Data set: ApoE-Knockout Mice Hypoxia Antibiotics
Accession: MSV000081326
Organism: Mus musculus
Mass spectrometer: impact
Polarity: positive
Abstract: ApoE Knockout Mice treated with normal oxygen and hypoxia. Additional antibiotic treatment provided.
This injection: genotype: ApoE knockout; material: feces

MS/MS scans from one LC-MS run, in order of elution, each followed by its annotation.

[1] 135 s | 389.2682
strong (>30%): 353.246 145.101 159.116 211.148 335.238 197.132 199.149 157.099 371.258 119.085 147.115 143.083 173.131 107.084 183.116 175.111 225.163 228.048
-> The ion is C24H37O4+.
Peaks:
107.084 C8H11+
119.085 C9H11+
145.101 C11H13+
159.116 C12H15+
173.131 C13H17+
175.111 C12H15O+
183.116 C14H15+
197.132 C15H17+
211.148 C16H19+
225.163 C17H21+
353.246 C24H33O2+ (2 H2O lost)
371.258 C24H35O3+ (H2O lost)

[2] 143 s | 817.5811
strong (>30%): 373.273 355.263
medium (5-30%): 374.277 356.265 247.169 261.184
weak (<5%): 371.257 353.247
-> The ion is C48H81O10+. Likely class: Steroids and steroid derivatives.
Ranked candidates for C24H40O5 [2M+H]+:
cholic acid, CC(CCC(=O)O)C1CCC2C3C(O)CC4CC(O)CCC4(C)C3CC(O)C12C 0.30
something else 0.70
Peaks:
247.169 C16H23O2+
261.184 C17H25O2+
353.247 C24H33O2+
355.263 C24H35O2+
371.257 C24H35O3+
373.273 C24H37O3+

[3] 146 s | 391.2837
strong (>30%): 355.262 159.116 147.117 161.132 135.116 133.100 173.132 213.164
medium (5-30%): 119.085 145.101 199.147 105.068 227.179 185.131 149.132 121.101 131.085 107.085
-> The ion is C24H39O4+.
Peaks:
107.085 C8H11+
119.085 C9H11+
121.101 C9H13+
131.085 C10H11+
133.100 C10H13+
135.116 C10H15+
145.101 C11H13+
147.117 C11H15+
149.132 C11H17+
159.116 C12H15+
161.132 C12H17+
173.132 C13H17+
185.131 C14H17+
199.147 C15H19+
213.164 C16H21+
227.179 C17H23+
355.262 C24H35O2+ (2 H2O lost)

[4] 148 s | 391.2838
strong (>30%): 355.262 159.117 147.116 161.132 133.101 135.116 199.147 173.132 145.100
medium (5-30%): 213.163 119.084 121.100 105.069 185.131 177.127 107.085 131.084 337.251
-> The ion is C24H39O4+. May be an in-source fragment.
Peaks:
105.069 C8H9+
107.085 C8H11+
119.084 C9H11+
121.100 C9H13+
131.084 C10H11+
133.101 C10H13+
135.116 C10H15+
145.100 C11H13+
147.116 C11H15+
159.117 C12H15+
161.132 C12H17+
173.132 C13H17+
177.127 C12H17O+
185.131 C14H17+
199.147 C15H19+
213.163 C16H21+
337.251 C24H33O+ (3 H2O lost)
355.262 C24H35O2+ (2 H2O lost)

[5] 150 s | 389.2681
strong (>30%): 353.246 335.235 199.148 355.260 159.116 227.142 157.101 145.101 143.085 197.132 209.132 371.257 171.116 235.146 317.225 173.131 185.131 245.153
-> The ion is C24H37O4+. Likely class: Steroids and steroid derivatives.
Peaks:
143.085 C11H11+
145.101 C11H13+
157.101 C12H13+
159.116 C12H15+
171.116 C13H15+
173.131 C13H17+
185.131 C14H17+
197.132 C15H17+
199.148 C15H19+
209.132 C16H17+
227.142 C16H19O+
245.153 C16H21O2+
317.225 C24H29+ (H8O4 lost)
335.235 C24H31O+ (3 H2O lost)
353.246 C24H33O2+ (2 H2O lost)
371.257 C24H35O3+ (H2O lost)

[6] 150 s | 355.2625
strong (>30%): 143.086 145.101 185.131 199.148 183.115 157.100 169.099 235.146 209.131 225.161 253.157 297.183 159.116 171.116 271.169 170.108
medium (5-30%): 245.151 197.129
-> The ion is C24H35O2+. May be an in-source fragment.
Peaks:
143.086 C11H11+
145.101 C11H13+
157.100 C12H13+
159.116 C12H15+
170.108 C13H14+•
171.116 C13H15+
185.131 C14H17+
199.148 C15H19+
209.131 C16H17+
253.157 C18H21O+
271.169 C18H23O2+ (C6H12 lost)
297.183 C20H25O2+ (C4H10 lost)

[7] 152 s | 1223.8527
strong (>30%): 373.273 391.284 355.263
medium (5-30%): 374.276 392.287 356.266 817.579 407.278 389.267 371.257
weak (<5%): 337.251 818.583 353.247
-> No confident match or formula.

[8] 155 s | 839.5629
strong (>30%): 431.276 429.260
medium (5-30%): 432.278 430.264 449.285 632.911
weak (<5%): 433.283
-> The ion is C48H80NaO10+.
Peaks:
449.285 C24H42NaO6+

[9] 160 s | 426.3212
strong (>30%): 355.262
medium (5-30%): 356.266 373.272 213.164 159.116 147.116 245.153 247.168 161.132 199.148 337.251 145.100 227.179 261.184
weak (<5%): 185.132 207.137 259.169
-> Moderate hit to cholic acid, CC(CCC(=O)O)C1CCC2C3C(O)CC4CC(O)CCC4(C)C3CC(O)C12C; C24H40O5 as [M+NH4]+. The formula is firmer than the structure.
Peaks:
145.100 C11H13+
147.116 C11H15+
159.116 C12H15+
161.132 C12H17+
185.132 C14H17+
199.148 C15H19+
207.137 C13H19O2+
213.164 C16H21+
227.179 C17H23+
337.251 C24H33O+ (H11NO4 lost)
355.262 C24H35O2+ (H9NO3 lost)
373.272 C24H37O3+ (2 H2O + NH3 lost)

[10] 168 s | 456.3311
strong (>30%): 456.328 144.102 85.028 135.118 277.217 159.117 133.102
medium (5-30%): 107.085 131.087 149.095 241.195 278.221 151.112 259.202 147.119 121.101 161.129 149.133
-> CAR 18:2;O2, C25H45NO6, [M+H]+; acylcarnitine by its class-specific fragments.
Peaks:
85.028 C4H5O2+
107.085 C8H11+
121.101 C9H13+
144.102 C7H14NO2+
149.095 C10H13O+
151.112 C10H15O+
159.117 C12H15+
241.195 C18H25+
456.328 precursor

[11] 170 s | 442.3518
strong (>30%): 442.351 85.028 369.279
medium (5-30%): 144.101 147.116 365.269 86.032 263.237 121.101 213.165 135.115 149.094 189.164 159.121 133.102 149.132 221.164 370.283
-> Fragments are those of a acylcarnitine. Mass fits CAR 18:1;O, C25H47NO5, as [M+H]+. Only the carbons, unsaturation and extra oxygens of the chain are known.
Peaks:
85.028 C4H5O2+
121.101 C9H13+
144.101 C7H14NO2+
147.116 C11H15+
149.132 C11H17+
189.164 C14H21+
442.351 precursor

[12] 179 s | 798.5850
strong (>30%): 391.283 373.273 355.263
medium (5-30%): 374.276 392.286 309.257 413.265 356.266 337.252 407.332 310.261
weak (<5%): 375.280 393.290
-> The ion is C48H80NO8+. Another ion of the same compound would help confirm this.
Peaks:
309.257 C23H33+
337.252 C24H33O+
355.263 C24H35O2+
373.273 C24H37O3+
391.283 C24H39O4+
